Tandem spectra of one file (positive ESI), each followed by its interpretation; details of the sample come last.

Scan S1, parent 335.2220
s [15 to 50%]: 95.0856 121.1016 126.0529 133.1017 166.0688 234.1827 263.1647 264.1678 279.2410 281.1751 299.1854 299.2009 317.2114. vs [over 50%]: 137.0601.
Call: Composition C20H31O4+; not identified further. Confidence 1.00. Observed at 3.7 min.

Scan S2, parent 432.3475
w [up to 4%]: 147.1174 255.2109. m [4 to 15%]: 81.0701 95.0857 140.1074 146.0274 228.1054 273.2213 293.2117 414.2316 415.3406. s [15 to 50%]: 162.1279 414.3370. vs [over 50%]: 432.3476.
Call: Ion C27H46NO3+, likely [M+H]+ of C27H45NO3; structure open. Confidence 0.96. Observed at 3.7 min.

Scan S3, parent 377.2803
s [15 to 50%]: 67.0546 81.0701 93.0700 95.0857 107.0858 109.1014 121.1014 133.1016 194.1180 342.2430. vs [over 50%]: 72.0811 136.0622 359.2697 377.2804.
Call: Ion C22H37N2O3+, likely [M+H]+ of C22H36N2O3; structure open. Confidence 0.91. Observed at 3.7 min.

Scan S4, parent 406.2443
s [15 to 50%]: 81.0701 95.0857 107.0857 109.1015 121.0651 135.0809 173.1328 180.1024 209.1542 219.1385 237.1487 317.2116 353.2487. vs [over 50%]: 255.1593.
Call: Peaks explained: 255.1593 C14H23O4+, 219.1385 C14H19O2+, 180.1024 C10H14NO2+, 173.1328 C13H17+, 121.0651 C8H9O+, 81.0701 C6H9+. Composition C19H36NO8+; not identified further. Confidence 0.98. Observed at 3.7 min.

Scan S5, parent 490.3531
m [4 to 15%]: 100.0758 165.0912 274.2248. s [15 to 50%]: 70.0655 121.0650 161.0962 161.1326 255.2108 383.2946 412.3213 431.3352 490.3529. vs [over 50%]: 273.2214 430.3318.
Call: Fragments: 430.3318 C27H44NO3+, 383.2946 C26H39O2+, 273.2214 C19H29O+, 255.2108 C19H27+, 161.1326 C12H17+, 70.0655 C4H8N+. Composition C29H48NO5+; not identified further. Confidence 1.00. Observed at 3.7 min.

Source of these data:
Species: Homo sapiens
Instrument: Q Exactive
Study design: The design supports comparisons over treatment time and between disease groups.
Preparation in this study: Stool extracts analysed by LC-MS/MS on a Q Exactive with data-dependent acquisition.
Material: feces
Clinical group: inflammatory bowel disease
Time: week 2
Project: Untargeted Metabolomics Samples UCSD
Keywords: untargeted metabolomics, LCMS
MassIVE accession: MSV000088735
